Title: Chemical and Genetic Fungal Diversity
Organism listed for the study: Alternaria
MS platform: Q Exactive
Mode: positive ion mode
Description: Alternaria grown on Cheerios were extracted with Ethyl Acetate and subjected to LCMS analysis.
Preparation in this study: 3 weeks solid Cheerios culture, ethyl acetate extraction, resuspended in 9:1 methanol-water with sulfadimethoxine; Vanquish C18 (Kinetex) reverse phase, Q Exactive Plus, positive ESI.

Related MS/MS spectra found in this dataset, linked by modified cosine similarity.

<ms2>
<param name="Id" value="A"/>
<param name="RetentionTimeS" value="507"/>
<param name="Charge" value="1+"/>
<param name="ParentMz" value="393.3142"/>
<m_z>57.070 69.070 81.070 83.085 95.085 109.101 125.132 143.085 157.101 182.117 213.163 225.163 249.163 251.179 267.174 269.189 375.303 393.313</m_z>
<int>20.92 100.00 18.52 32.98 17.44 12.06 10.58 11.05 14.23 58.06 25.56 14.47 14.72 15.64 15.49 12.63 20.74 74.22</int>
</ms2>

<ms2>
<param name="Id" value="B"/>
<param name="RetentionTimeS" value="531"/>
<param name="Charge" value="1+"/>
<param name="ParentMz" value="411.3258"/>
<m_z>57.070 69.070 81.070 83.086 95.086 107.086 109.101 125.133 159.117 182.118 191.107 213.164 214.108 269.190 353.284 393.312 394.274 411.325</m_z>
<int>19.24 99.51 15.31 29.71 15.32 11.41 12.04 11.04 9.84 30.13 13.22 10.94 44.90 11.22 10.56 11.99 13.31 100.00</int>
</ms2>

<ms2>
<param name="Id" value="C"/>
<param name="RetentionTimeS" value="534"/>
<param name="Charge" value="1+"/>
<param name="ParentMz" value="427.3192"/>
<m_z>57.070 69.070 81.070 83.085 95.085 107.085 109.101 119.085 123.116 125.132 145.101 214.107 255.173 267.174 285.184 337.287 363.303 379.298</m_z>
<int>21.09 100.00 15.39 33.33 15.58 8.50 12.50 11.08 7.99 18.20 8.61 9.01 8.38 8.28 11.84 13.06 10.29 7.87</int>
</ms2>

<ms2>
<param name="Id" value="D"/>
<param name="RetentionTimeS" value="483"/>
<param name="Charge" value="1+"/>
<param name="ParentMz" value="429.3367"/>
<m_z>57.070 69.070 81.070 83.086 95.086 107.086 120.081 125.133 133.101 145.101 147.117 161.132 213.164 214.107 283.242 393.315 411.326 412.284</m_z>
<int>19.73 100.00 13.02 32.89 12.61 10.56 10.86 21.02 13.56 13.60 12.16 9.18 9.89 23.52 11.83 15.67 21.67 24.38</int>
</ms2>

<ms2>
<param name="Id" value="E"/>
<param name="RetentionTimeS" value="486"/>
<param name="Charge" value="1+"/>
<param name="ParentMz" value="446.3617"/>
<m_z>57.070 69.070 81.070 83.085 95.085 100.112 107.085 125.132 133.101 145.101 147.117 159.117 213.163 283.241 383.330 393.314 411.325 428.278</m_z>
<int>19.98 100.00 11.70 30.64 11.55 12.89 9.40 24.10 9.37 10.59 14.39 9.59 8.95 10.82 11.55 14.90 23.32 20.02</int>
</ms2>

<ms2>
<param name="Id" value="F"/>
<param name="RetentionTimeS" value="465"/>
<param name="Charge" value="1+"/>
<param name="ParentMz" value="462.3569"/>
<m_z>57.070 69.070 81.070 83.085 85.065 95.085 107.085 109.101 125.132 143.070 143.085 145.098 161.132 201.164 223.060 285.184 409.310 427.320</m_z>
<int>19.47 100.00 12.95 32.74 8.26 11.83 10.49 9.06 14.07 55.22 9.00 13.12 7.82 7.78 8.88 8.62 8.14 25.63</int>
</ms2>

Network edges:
E = D +H3N (17.025)
D = B +H2O (18.011)
D = C +H2 (2.017)
F = E +O (15.995)
B = A +H2O (18.012)

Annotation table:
D: Losses: H2O (water) to 411.326. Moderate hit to Ergosterol peroxide, CC(C)C(C)C=CC(C)C1CCC2C1(C)CCC1C23C=CC2(CC(O)CCC12C)OO3; C28H44O3 as [M+H]+. The formula is firmer than the structure. Belongs to Steroids and steroid derivatives.
E: Composition C28H48NO3+; not identified further.
B: Composition C28H43O2+; not identified further. Class: Steroids and steroid derivatives.
C: Composition C28H43O3+; not identified further. Class: Steroids and steroid derivatives.
F: Composition C28H48NO4+; not identified further.
A: Composition C28H41O+; not identified further. Class: Steroids and steroid derivatives.
